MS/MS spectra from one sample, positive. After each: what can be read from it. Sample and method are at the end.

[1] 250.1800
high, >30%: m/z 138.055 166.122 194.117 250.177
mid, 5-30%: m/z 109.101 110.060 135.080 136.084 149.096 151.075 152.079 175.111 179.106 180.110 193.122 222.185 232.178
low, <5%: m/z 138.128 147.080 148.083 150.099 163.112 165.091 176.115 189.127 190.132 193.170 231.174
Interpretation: Likely formula C15H23NO2 ([M+H]+, ion C15H24NO2+). Estimated probability 0.94. Observed at 14.5 min.
Peak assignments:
  250.177: C15H24NO2+ precursor
  222.185: C14H24NO+ (CO lost)
  194.117: C11H16NO2+ (C4H8 lost)
  193.122: C12H17O2+ (C3H7N lost)
  179.106: C11H15O2+ (C4H9N lost)
  175.111: C12H15O+ (C3H9NO lost)
  166.122: C10H16NO+ (C5H8O lost)
  151.075: C9H11O2+ (C6H13N lost)
  149.096: C10H13O+
  138.055: C7H8NO2+
  135.080: C9H11O+
  110.060: C6H8NO+
  109.101: C8H13+

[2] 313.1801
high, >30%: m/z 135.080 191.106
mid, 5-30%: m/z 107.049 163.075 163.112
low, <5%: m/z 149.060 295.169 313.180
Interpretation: Ion formula C20H25O3+; adduct and structure open. Estimated probability 1.00. Observed at 14.6 min.
Peak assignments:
  313.180: C20H25O3+ precursor
  191.106: C12H15O2+
  163.112: C11H15O+
  163.075: C10H11O2+
  149.060: C9H9O2+
  135.080: C9H11O+
  107.049: C7H7O+

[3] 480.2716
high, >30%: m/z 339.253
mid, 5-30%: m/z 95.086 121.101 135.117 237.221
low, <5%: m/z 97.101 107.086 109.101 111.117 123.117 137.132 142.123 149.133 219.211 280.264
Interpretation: Ion formula C22H43NO8P+; adduct and structure open. Class: Glycerophospholipids. Estimated probability 0.99. Observed at 16.7 min.
Peak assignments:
  339.253: C20H35O4+
  237.221: C16H29O+
  135.117: C10H15+
  121.101: C9H13+
  97.101: C7H13+
  95.086: C7H11+

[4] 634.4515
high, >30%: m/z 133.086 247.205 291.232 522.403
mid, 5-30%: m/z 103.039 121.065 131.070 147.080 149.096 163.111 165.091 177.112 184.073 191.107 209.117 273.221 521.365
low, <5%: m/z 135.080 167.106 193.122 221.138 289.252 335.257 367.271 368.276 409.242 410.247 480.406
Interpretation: Ion formula C33H64NO10+; adduct and structure open. Class: Phenol ethers. Estimated probability 1.00. Observed at 17.1 min.
Peak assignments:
  522.403: C27H56NO8+
  521.365: C27H53O9+
  335.257: C21H35O3+
  291.232: C19H31O2+
  273.221: C19H29O+
  247.205: C17H27O+
  209.117: C12H17O3+
  191.107: C12H15O2+
  177.112: C8H17O4+
  165.091: C10H13O2+
  163.111: C11H15O+
  149.096: C10H13O+
  147.080: C10H11O+
  135.080: C9H11O+
  133.086: C6H13O3+
  131.070: C6H11O3+
  121.065: C8H9O+
  103.039: C4H7O3+

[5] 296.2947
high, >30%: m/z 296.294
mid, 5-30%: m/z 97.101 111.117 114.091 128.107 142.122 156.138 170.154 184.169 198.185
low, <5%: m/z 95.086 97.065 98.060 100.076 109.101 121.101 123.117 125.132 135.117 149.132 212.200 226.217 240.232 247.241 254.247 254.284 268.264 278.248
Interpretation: Level 3: C19H37NO | [M+H]+ | *NCCCCC with * = one 14:1 acyl chain or isomer. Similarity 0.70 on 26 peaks. Observed at 18.1 min.
Peak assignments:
  296.294: C19H38NO+ precursor
  254.284: C17H36N+ (C2H2O lost)
  254.247: C16H32NO+ (C3H6 lost)
  240.232: C15H30NO+ (C4H8 lost)
  226.217: C14H28NO+ (C5H10 lost)
  212.200: C13H26NO+ (C6H12 lost)
  198.185: C12H24NO+ (C7H14 lost)
  184.169: C11H22NO+
  170.154: C10H20NO+
  156.138: C9H18NO+
  149.132: C11H17+
  142.122: C8H16NO+
  135.117: C10H15+
  128.107: C7H14NO+
  123.117: C9H15+
  121.101: C9H13+
  114.091: C6H12NO+
  111.117: C8H15+
  109.101: C8H13+
  100.076: C5H10NO+
  97.101: C7H13+
  97.065: C6H9O+
  95.086: C7H11+

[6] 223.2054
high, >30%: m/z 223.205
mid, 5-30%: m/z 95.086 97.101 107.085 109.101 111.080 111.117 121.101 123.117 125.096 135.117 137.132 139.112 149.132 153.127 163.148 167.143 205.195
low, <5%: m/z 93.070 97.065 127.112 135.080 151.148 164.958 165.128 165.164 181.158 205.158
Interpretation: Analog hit: Lactobacillic acid | CCCCCCC1CC1CCCCCCCCCC(=O)O | [M+H-H2O]+ | delta -56.0626 | -C4H8. Ion formula C15H27O+. The link is tentative. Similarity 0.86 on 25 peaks. Observed at 18.2 min.
Peak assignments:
  223.205: C15H27O+ precursor
  205.195: C15H25+ (H2O lost)
  167.143: C11H19O+ (C4H8 lost)
  165.164: C12H21+ (C3H6O lost)
  163.148: C12H19+ (C3H8O lost)
  153.127: C10H17O+ (C5H10 lost)
  151.148: C11H19+ (C4H8O lost)
  149.132: C11H17+ (C4H10O lost)
  139.112: C9H15O+ (C6H12 lost)
  137.132: C10H17+ (C5H10O lost)
  135.117: C10H15+ (C5H12O lost)
  125.096: C8H13O+ (C7H14 lost)
  123.117: C9H15+
  121.101: C9H13+
  111.117: C8H15+
  111.080: C7H11O+
  109.101: C8H13+
  107.085: C8H11+
  97.101: C7H13+
  97.065: C6H9O+
  95.086: C7H11+
  93.070: C7H9+

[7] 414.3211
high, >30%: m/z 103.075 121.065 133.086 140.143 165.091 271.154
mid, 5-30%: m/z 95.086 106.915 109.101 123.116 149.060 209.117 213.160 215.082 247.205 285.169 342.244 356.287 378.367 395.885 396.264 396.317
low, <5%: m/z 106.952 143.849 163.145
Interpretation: Ion formula C23H44NO5+; adduct and structure open. Estimated probability 1.00. Observed at 18.2 min.
Peak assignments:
  285.169: C15H25O5+
  271.154: C14H23O5+
  209.117: C12H17O3+
  165.091: C10H13O2+
  149.060: C9H9O2+
  123.116: C9H15+
  121.065: C8H9O+
  109.101: C8H13+
  103.075: C5H11O2+
  95.086: C7H11+

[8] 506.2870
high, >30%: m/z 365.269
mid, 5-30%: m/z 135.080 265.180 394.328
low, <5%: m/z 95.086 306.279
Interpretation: Ion formula C24H45NO8P+; adduct and structure open. Class: Glycerophospholipids. Estimated probability 0.98. Observed at 18.4 min.
Peak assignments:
  365.269: C22H37O4+
  265.180: C16H25O3+
  135.080: C9H11O+

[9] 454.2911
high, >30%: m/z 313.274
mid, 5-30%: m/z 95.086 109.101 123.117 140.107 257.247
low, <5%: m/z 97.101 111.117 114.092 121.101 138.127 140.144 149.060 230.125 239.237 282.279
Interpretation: Lipid: LPE 16:0 (C21H44NO7P, [M+H]+). Branching and the place of the chain on the backbone are not determined. Observed at 19.6 min.
Peak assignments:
  313.274: C19H37O3+
  257.247: C16H33O2+
  140.144: C9H18N+
  140.107: C8H14NO+
  123.117: C9H15+
  109.101: C8H13+
  97.101: C7H13+
  95.086: C7H11+

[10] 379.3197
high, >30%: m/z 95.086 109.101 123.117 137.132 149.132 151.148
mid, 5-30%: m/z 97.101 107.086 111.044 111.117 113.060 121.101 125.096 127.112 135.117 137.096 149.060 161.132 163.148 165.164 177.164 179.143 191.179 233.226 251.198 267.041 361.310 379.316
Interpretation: Likely formula C24H42O3 ([M+H]+, ion C24H43O3+). Estimated probability 0.72. Observed at 20.0 min.
Peak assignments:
  379.316: C24H43O3+ precursor
  361.310: C24H41O2+ (H2O lost)
  233.226: C17H29+
  191.179: C14H23+
  179.143: C12H19O+
  177.164: C13H21+
  165.164: C12H21+
  163.148: C12H19+
  161.132: C12H17+
  151.148: C11H19+
  149.132: C11H17+
  149.060: C9H9O2+
  137.132: C10H17+
  137.096: C9H13O+
  135.117: C10H15+
  127.112: C8H15O+
  125.096: C8H13O+
  123.117: C9H15+
  121.101: C9H13+
  113.060: C6H9O2+
  111.117: C8H15+
  111.044: C6H7O2+
  109.101: C8H13+
  107.086: C8H11+
  97.101: C7H13+
  95.086: C7H11+

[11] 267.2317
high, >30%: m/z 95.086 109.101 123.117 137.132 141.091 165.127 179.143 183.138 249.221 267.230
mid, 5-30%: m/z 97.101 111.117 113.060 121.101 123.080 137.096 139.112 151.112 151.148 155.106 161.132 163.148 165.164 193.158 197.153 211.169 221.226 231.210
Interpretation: Likely formula C17H30O2 ([M+H]+, ion C17H31O2+). Estimated probability 0.75. Observed at 20.8 min.
Candidates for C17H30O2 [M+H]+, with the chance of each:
  4-dodecyl-2-methyl-2H-furan-5-one, CCCCCCCCCCCCC1=CC(C)OC1=O: 0.22
  Capensifuranone, CCCC(C)CC(C)CC(C)C1OC(=O)C(C)=C1C: 0.07
  2-heptyl-4-hexyl-2H-furan-5-one, CCCCCCCC1C=C(CCCCCC)C(=O)O1: 0.06
  not listed: 0.65
Peak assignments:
  267.230: C17H31O2+ precursor
  249.221: C17H29O+ (H2O lost)
  231.210: C17H27+ (2 H2O lost)
  221.226: C16H29+ (CH2O2 lost)
  211.169: C13H23O2+ (C4H8 lost)
  197.153: C12H21O2+ (C5H10 lost)
  193.158: C13H21O+ (C4H10O lost)
  183.138: C11H19O2+ (C6H12 lost)
  179.143: C12H19O+ (C5H12O lost)
  165.164: C12H21+
  165.127: C11H17O+
  163.148: C12H19+
  155.106: C9H15O2+
  151.148: C11H19+
  151.112: C10H15O+
  141.091: C8H13O2+
  139.112: C9H15O+
  137.132: C10H17+
  137.096: C9H13O+
  123.117: C9H15+
  123.080: C8H11O+
  121.101: C9H13+
  113.060: C6H9O2+
  111.117: C8H15+
  109.101: C8H13+
  97.101: C7H13+
  95.086: C7H11+

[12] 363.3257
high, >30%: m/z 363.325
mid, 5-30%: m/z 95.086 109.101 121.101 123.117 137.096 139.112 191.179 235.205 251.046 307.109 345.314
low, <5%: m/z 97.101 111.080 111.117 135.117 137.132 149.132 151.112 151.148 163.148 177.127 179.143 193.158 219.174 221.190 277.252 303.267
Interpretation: Tentative composition C24H43O2+. Estimated probability 0.81. Observed at 21.2 min.
Peak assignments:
  363.325: C24H43O2+ precursor
  345.314: C24H41O+ (H2O lost)
  303.267: C21H35O+ (C3H8O lost)
  277.252: C19H33O+ (C5H10O lost)
  235.205: C16H27O+
  221.190: C15H25O+
  219.174: C15H23O+
  193.158: C13H21O+
  191.179: C14H23+
  179.143: C12H19O+
  177.127: C12H17O+
  163.148: C12H19+
  151.148: C11H19+
  151.112: C10H15O+
  149.132: C11H17+
  139.112: C9H15O+
  137.132: C10H17+
  137.096: C9H13O+
  135.117: C10H15+
  123.117: C9H15+
  121.101: C9H13+
  111.117: C8H15+
  111.080: C7H11O+
  109.101: C8H13+
  97.101: C7H13+
  95.086: C7H11+

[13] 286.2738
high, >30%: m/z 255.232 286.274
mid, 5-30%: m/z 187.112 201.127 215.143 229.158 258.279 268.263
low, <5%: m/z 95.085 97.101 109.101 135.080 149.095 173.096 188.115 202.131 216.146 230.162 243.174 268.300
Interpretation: Likely formula C17H35NO2 ([M+H]+, ion C17H36NO2+). Class: Fatty Acyls. Estimated probability 0.99. Observed at 21.6 min.
Candidates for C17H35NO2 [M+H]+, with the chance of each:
  N-(2-hydroxyethyl)-N-methyltetradecanamide, CCCCCCCCCCCCCC(=O)N(C)CCO: 0.32
  2-(methylamino)ethyl tetradecanoate, CCCCCCCCCCCCCC(=O)OCCNC: 0.05
  2-aminoethyl pentadecanoate, CCCCCCCCCCCCCCC(=O)OCCN: 0.03
  not listed: 0.60
Peak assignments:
  286.274: C17H36NO2+ precursor
  268.263: C17H34NO+ (H2O lost)
  258.279: C16H36NO+ (CO lost)
  255.232: C16H31O2+ (CH5N lost)

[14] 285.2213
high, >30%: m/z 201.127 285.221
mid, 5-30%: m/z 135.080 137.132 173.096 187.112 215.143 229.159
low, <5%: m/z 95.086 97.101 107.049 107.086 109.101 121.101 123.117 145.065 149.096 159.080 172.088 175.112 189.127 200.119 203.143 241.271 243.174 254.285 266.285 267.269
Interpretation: Ion formula C20H29O+; adduct and structure open. Estimated probability 1.00. Observed at 21.9 min.
Peak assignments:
  285.221: C20H29O+ precursor
  243.174: C17H23O+ (C3H6 lost)
  229.159: C16H21O+ (C4H8 lost)
  215.143: C15H19O+ (C5H10 lost)
  201.127: C14H17O+ (C6H12 lost)
  187.112: C13H15O+ (C7H14 lost)
  175.112: C12H15O+
  173.096: C12H13O+
  159.080: C11H11O+
  149.096: C10H13O+
  137.132: C10H17+
  135.080: C9H11O+
  123.117: C9H15+
  109.101: C8H13+
  107.086: C8H11+
  107.049: C7H7O+
  97.101: C7H13+
  95.086: C7H11+

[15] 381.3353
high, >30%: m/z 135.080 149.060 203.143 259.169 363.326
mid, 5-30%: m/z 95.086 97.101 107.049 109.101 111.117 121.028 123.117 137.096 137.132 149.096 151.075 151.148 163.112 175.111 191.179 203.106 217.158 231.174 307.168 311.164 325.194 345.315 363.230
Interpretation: Precursor ion composition C24H45O3+; no structure assigned. Observed at 22.3 min.
Peak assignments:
  363.326: C24H43O2+ (H2O lost)
  345.315: C24H41O+ (2 H2O lost)
  203.143: C14H19O+
  191.179: C14H23+
  175.111: C12H15O+
  163.112: C11H15O+
  151.148: C11H19+
  151.075: C9H11O2+
  149.096: C10H13O+
  137.132: C10H17+
  137.096: C9H13O+
  135.080: C9H11O+
  123.117: C9H15+
  111.117: C8H15+
  109.101: C8H13+
  107.049: C7H7O+
  97.101: C7H13+
  95.086: C7H11+

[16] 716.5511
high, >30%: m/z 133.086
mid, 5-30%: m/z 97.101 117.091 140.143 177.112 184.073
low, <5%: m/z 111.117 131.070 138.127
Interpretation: Likely formula C36H74O12 ([M+NH4]+, ion C36H78NO12+). Class: Organooxygen compounds. Estimated probability 0.95. Observed at 22.7 min.
Candidates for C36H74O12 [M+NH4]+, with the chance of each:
  CCCCCCCCCCCCCCOCCOCCOCCOCCOCCOCCOCCOCCOCCOCCOCCO: 0.52
  not listed: 0.48
Peak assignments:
  184.073: C9H12O4+•
  177.112: C8H17O4+
  133.086: C6H13O3+
  131.070: C6H11O3+
  117.091: C6H13O2+
  97.101: C7H13+

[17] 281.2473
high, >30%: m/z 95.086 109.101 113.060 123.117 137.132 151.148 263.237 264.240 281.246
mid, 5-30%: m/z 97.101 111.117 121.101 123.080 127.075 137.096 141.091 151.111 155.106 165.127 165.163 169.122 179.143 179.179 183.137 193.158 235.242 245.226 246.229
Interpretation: Ion formula C18H33O2+; adduct and structure open. Estimated probability 1.00. Observed at 23.1 min.
Peak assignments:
  281.246: C18H33O2+ precursor
  263.237: C18H31O+ (H2O lost)
  245.226: C18H29+ (2 H2O lost)
  235.242: C17H31+ (CH2O2 lost)
  193.158: C13H21O+ (C5H12O lost)
  183.137: C11H19O2+ (C7H14 lost)
  179.179: C13H23+
  179.143: C12H19O+
  169.122: C10H17O2+
  165.163: C12H21+
  165.127: C11H17O+
  155.106: C9H15O2+
  151.148: C11H19+
  151.111: C10H15O+
  141.091: C8H13O2+
  137.132: C10H17+
  137.096: C9H13O+
  127.075: C7H11O2+
  123.117: C9H15+
  123.080: C8H11O+
  121.101: C9H13+
  113.060: C6H9O2+
  111.117: C8H15+
  109.101: C8H13+
  97.101: C7H13+
  95.086: C7H11+

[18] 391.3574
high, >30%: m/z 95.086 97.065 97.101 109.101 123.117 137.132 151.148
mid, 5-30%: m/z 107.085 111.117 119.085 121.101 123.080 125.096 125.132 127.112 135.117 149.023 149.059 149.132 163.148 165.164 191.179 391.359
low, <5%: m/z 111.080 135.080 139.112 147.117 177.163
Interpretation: Precursor ion composition C26H47O2+; no structure assigned. Observed at 23.2 min.
Peak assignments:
  391.359: C26H47O2+ precursor
  191.179: C14H23+
  177.163: C13H21+
  165.164: C12H21+
  163.148: C12H19+
  151.148: C11H19+
  149.132: C11H17+
  139.112: C9H15O+
  137.132: C10H17+
  135.117: C10H15+
  135.080: C9H11O+
  127.112: C8H15O+
  125.132: C9H17+
  125.096: C8H13O+
  123.117: C9H15+
  123.080: C8H11O+
  121.101: C9H13+
  119.085: C9H11+
  111.117: C8H15+
  109.101: C8H13+
  107.085: C8H11+
  97.101: C7H13+
  97.065: C6H9O+
  95.086: C7H11+

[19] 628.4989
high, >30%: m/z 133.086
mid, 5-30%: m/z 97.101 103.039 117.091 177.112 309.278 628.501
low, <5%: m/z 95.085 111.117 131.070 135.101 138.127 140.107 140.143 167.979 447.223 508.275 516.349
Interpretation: Likely formula C32H66O10 ([M+NH4]+, ion C32H70NO10+). Class: Organooxygen compounds. Estimated probability 0.96. Observed at 23.3 min.
Candidates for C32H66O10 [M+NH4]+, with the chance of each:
  CCCCCCCCCCCCCCOCCOCCOCCOCCOCCOCCOCCOCCOCCO: 0.50
  not listed: 0.50
Peak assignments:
  628.501: C32H70NO10+ precursor
  309.278: C20H37O2+
  177.112: C8H17O4+
  133.086: C6H13O3+
  117.091: C6H13O2+
  111.117: C8H15+
  103.039: C4H7O3+
  97.101: C7H13+

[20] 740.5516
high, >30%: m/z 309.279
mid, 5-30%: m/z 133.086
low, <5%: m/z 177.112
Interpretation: Likely formula C38H74O12 ([M+NH4]+, ion C38H78NO12+). Class: Fatty Acyls. Estimated probability 0.96. Observed at 24.9 min.
Candidates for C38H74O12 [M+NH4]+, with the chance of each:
  CCCCCCCCC=CCCCCCCCC(=O)OCCOCCOCCOCCOCCOCCOCCOCCOCCOCCO (in silico): 0.22
  not listed: 0.78
Peak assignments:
  309.279: C20H37O2+
  133.086: C6H13O3+

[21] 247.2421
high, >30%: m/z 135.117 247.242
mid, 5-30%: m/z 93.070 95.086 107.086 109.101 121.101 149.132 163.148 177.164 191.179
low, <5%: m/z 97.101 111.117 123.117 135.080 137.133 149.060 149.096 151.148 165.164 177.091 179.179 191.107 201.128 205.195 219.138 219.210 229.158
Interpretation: Ion formula C18H31+; adduct and structure open. Estimated probability 1.00. Observed at 25.9 min.
Peak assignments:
  247.242: C18H31+ precursor
  205.195: C15H25+ (C3H6 lost)
  191.179: C14H23+ (C4H8 lost)
  179.179: C13H23+ (C5H8 lost)
  177.164: C13H21+ (C5H10 lost)
  165.164: C12H21+ (C6H10 lost)
  163.148: C12H19+ (C6H12 lost)
  151.148: C11H19+ (C7H12 lost)
  149.132: C11H17+ (C7H14 lost)
  137.133: C10H17+
  135.117: C10H15+
  123.117: C9H15+
  121.101: C9H13+
  109.101: C8H13+
  107.086: C8H11+
  97.101: C7H13+
  95.086: C7H11+
  93.070: C7H9+

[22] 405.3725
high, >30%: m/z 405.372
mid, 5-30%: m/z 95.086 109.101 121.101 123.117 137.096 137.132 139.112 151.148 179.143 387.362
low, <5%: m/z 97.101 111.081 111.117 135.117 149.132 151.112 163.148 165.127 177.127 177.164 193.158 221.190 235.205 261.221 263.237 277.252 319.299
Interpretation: Tentative composition C27H49O2+. Estimated probability 0.80. Observed at 26.0 min.
Peak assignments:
  405.372: C27H49O2+ precursor
  387.362: C27H47O+ (H2O lost)
  319.299: C22H39O+ (C5H10O lost)
  277.252: C19H33O+
  263.237: C18H31O+
  261.221: C18H29O+
  235.205: C16H27O+
  221.190: C15H25O+
  193.158: C13H21O+
  179.143: C12H19O+
  177.164: C13H21+
  177.127: C12H17O+
  165.127: C11H17O+
  163.148: C12H19+
  151.148: C11H19+
  151.112: C10H15O+
  149.132: C11H17+
  139.112: C9H15O+
  137.132: C10H17+
  137.096: C9H13O+
  135.117: C10H15+
  123.117: C9H15+
  121.101: C9H13+
  111.117: C8H15+
  111.081: C7H11O+
  109.101: C8H13+
  97.101: C7H13+
  95.086: C7H11+

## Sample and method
Species: Homo sapiens
MS platform: LTQ Orbitrap Velos
Sample: time: 24 h; method: lipidomics LC-MS/MS positive mode, HSS T3 column, LTQ Orbitrap Velos; material: primary human airway epithelial cells; treatment: icMERS-CoV infection
Project: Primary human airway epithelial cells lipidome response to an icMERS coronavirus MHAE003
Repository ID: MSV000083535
